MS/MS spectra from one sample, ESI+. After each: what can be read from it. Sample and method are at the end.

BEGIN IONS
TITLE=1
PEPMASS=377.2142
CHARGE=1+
163.0722 36
177.0876 65
207.0982 100
239.1273 18
269.1364 51 C12H19N3O4+•
270.1504 5
283.1492 72
284.1506 13
315.1720 4
345.1859 42
346.1850 7
363.1967 10
END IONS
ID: Level 3: C14H28N6O6 | [M+H]+ | COCN(CO)c1nc(N(COC)COC)nc(N(COC)COC)n1 or isomer. Eluted at 3.4 min.

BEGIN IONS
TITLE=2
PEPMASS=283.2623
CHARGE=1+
93.0677 15
95.0853 22 C7H11+
111.1168 17 C8H15+
121.1016 16 C9H13+
135.1187 20
139.1103 19
163.1485 47
167.1420 31 C11H19O+
171.1347 25
181.1596 43 C12H21O+
261.8928 20
265.1553 15
265.2527 100 C18H33O+ (loss of H2O)
283.2648 64 C18H35O2+ precursor
END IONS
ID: Ion formula C18H35O2+; adduct and structure open. Estimated probability 0.95. Eluted at 7.6 min.

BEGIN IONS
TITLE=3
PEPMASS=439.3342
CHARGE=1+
159.0195 26 C6H8O3P+
215.0821 100 C10H16O3P+
216.0847 7
271.1461 24 C14H24O3P+
312.1683 5
439.3277 8
END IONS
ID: Ion C26H48O3P+, likely [M+H]+ of C26H47O3P; structure open. Estimated probability 0.95. Eluted at 8.8 min.
Chance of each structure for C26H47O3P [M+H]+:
(2,4-ditert-butylphenyl) dodecyl hydrogen phosphite, CCCCCCCCCCCCOP(O)Oc1ccc(C(C)(C)C)cc1C(C)(C)C, p=0.46
[dodecoxy(octoxy)phosphoryl]benzene, CCCCCCCCCCCCOP(=O)(OCCCCCCCC)c1ccccc1, p=0.04
other, p=0.50

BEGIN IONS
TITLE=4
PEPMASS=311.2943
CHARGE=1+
97.1019 63 C7H13+
125.0949 100 C8H13O+
143.0828 12
143.1054 75 C8H15O2+
199.1445 30
206.9804 9
209.1848 17
213.1725 23
219.2142 22
239.2305 18
255.1514 18
265.1039 20
291.1941 13
311.2952 44 C20H39O2+ precursor
END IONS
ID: Ion formula C20H39O2+; adduct and structure open. Estimated probability 0.93. Eluted at 7.6 min.
Chance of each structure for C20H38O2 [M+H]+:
dodecyl 5-cyclopropylpentanoate, CCCCCCCCCCCCOC(=O)CCCCC1CC1, p=0.11
other, p=0.89

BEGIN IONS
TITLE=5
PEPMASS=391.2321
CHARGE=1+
177.0875 94
207.0997 100 C8H11N6O+
208.1002 20
225.0403 20
283.1500 81
284.1462 35
333.2534 17
359.2052 82 C14H27N6O5+ (loss of CH4O)
373.3995 22
389.1871 28
389.2501 47
389.3793 22
END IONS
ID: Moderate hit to Hexa(methoxymethyl)melamine, O(C)CN(COC)c1nc(N(COC)COC)nc(N(COC)COC)n1; C15H30N6O6 as [M+H]+. The formula is firmer than the structure. Eluted at 9.5 min.

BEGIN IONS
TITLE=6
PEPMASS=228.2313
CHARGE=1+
85.1014 100 C6H13+
97.0631 4
99.1169 27 C7H15+
113.1301 18
114.1398 13
127.1452 29
145.9330 5
169.1942 35 C12H25+ (loss of C2H5NO)
170.2026 4
186.9544 6
209.1955 5
210.1922 6
END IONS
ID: Ion formula C14H30NO+; adduct and structure open. Estimated probability 1.00. Eluted at 6.5 min.

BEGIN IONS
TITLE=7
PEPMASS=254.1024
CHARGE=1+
89.0618 24
149.0221 100 C8H5O3+
151.0182 14
189.9986 13
192.1424 11
236.9303 14
237.0740 59 C12H13O5+ (loss of NH3)
238.0871 14
END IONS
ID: Ion formula C12H16NO5+; adduct and structure open. Estimated probability 0.99. Eluted at 3.5 min.

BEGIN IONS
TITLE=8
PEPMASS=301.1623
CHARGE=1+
163.0721 100
164.0773 19
177.0869 15 C6H13N2O4+
187.0973 6
189.0782 8 C9H9N4O+
193.0854 7
195.1001 17
207.0995 7 C8H11N6O+ (loss of C3H10O3)
210.1159 8
225.1069 61
239.1249 18 C9H15N6O2+ (loss of C2H6O2)
258.2520 7
261.0756 7
271.1471 7
END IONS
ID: Ion C11H21N6O4+, likely [M+H]+ of C11H20N6O4; structure open. Estimated probability 0.91. Eluted at 3.0 min.
Chance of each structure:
COCNc1nc(N(CO)COC)nc(N(CO)COC)n1 as [M+H-H2O]+, p=0.18
COCNc1nc(NC(C)=O)nc(N(COC)COC)n1 as [M+H]+, p=0.07
COCN(CO)c1nc(NCO)nc(N(COC)COC)n1 as [M+H-H2O]+, p=0.06
COCNc1nc(N(C)COC)nc(N(C=O)COC)n1 as [M+H]+, p=0.04
other, p=0.65

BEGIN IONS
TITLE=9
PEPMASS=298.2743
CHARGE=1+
97.1012 12 C7H13+
103.0727 11
123.0778 5
123.1109 8
131.1063 10 C7H15O2+
145.1182 5
169.1537 5
239.2378 60 C16H31O+ (loss of C2H5NO)
257.2467 100 C16H33O2+ (loss of C2H3N)
258.2156 5
258.2616 11
279.2625 11
280.2719 6
296.2886 7
END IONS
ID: Ion formula C18H36NO2+; adduct and structure open. Estimated probability 0.99. Eluted at 7.6 min.

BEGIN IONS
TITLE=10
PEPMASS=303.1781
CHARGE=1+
165.0865 59 C5H13N2O4+
195.0988 100 C9H13N3O2+•
196.1012 6
241.1367 7
271.1515 26 C10H19N6O3+ (loss of CH4O)
272.1523 6
END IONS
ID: Ion formula C11H23N6O4+; adduct and structure open. Estimated probability 0.90. Eluted at 2.7 min.

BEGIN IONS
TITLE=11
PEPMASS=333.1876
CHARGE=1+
163.0733 87 C6H7N6+
165.0887 67 C6H9N6+
166.0860 18 C9H12NO2+
177.0868 14 C6H13N2O4+
195.1004 91
196.1041 29
207.1056 12
225.1097 100 C10H15N3O3+•
239.1212 20
241.1347 12
241.1540 14 C10H19N5O2+•
271.1519 71 C10H19N6O3+ (loss of C2H6O2)
301.1602 64 C11H21N6O4+ (loss of CH4O)
331.1598 23
END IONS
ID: Ion C12H25N6O5+, likely [M+H]+ of C12H24N6O5; structure open. Estimated probability 0.91. Eluted at 3.0 min.
Chance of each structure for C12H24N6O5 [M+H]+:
COCN(COC)c1nc(NCO)nc(N(COC)COC)n1, p=0.47
COCNc1nc(N(CO)COC)nc(N(COC)COC)n1, p=0.30
other, p=0.23

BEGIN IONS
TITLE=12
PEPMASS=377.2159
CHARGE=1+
163.0732 63 C6H7N6+
177.0866 89 C6H13N2O4+
178.0910 14
207.0983 100
208.1040 11
209.1049 7
239.1250 35 C8H19N2O6+
253.1375 8
269.1369 76 C12H19N3O4+•
283.1523 47
284.1490 9
315.1744 11
345.1871 23
346.1923 9
END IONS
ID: C14H28N6O6, [M+H]+: COCN(CO)c1nc(N(COC)COC)nc(N(COC)COC)n1 or an isomer (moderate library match). Eluted at 3.5 min.

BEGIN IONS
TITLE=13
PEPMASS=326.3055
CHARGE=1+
97.1019 5 C7H13+
109.1003 5 C8H13+
267.2672 32 C18H35O+ (loss of C2H5NO)
268.2693 7
285.2780 100 C18H37O2+ (loss of C2H3N)
286.2810 19
303.2926 4
326.3069 10 C20H40NO2+ precursor
END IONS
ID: Ion formula C20H40NO2+; adduct and structure open. Estimated probability 0.95. Eluted at 8.1 min.

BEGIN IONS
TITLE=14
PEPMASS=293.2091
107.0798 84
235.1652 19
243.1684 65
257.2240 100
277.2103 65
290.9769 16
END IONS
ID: No annotation. Eluted at 5.8 min.

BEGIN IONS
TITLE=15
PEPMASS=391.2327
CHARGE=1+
127.0375 15
177.0889 41 C7H9N6+
178.0831 8
178.1010 10
207.0974 81
208.1003 8
283.1564 100
284.1513 7
359.2005 29
373.4028 6
389.2655 12
END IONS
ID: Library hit: Hexa(methoxymethyl)melamine; C15H30N6O6; [M+H]+; COCN(COC)c1nc(N(COC)COC)nc(N(COC)COC)n1. (Organic nitrogen compounds / Organonitrogen compounds). Eluted at 9.5 min.

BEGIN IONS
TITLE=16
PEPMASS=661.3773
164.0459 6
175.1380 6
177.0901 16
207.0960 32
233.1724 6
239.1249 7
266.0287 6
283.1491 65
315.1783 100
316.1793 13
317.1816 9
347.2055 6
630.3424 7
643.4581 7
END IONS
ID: No annotation. Eluted at 5.0 min.

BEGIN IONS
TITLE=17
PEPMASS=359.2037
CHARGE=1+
177.0871 100
178.0895 7
207.0981 90 C7H15N2O5+
208.1003 8
253.1409 4 C10H17N6O2+
283.1500 56 C11H19N6O3+ (loss of C3H8O2)
284.1538 7
END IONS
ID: Ion formula C14H27N6O5+; adduct and structure open. Class: Organonitrogen compounds. Estimated probability 0.97. Eluted at 3.9 min.
Chance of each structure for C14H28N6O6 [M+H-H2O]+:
COCN(CO)c1nc(N(COC)COC)nc(N(COC)COC)n1, p=0.30
other, p=0.70

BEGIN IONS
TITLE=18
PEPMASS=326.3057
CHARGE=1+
95.0862 14 C7H11+
97.1023 7
103.0728 4
111.0800 4 C7H11O+
144.0520 5
159.1035 4
177.1667 6
249.2602 8
267.2678 44 C18H35O+ (loss of C2H5NO)
268.2776 4
285.2779 100 C18H37O2+ (loss of C2H3N)
286.2816 25
303.2872 9
326.3043 18 C20H40NO2+ precursor
END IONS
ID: Ion formula C20H40NO2+; adduct and structure open. Estimated probability 0.99. Eluted at 8.1 min.

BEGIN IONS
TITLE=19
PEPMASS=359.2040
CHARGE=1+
177.0877 87
178.0864 9 C10H12NO2+
207.0965 100 C7H15N2O5+
208.0995 16
283.0661 4
283.1502 63 C11H19N6O3+ (loss of C3H8O2)
284.1508 13
329.1853 5
END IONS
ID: Ion formula C14H27N6O5+; adduct and structure open. Estimated probability 0.97. Eluted at 4.0 min.
Chance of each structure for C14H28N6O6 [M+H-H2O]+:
COCN(CO)c1nc(N(COC)COC)nc(N(COC)COC)n1, p=0.30
other, p=0.70

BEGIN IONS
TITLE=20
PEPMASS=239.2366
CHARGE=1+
81.0695 52 C6H9+
83.0857 41 C6H11+
85.1009 93 C6H13+
95.0855 100 C7H11+
97.1010 26 C7H13+
99.1151 22
109.1011 93 C8H13+
111.1170 18 C8H15+
123.1166 47 C9H15+
125.1321 11 C9H17+
137.1314 40 C10H17+
151.1456 19
221.2270 15 C16H29+ (loss of H2O)
239.2352 61 C16H31O+ precursor
END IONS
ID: Ion formula C16H31O+; adduct and structure open. Class: Fatty Acyls. Estimated probability 1.00. Eluted at 7.5 min.

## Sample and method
Organism or sample type: Homo sapiens
Mass spectrometer: maXis
Preparation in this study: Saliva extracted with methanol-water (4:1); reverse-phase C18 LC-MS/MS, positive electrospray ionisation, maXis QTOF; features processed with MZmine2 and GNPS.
Material: saliva
Dentition stage: Mixed
Method: C18 reverse phase, ESI positive, maXis
Clinical group: healthy, caries free
Extract: methanol-water (4:1)
Data set: Children Saliva
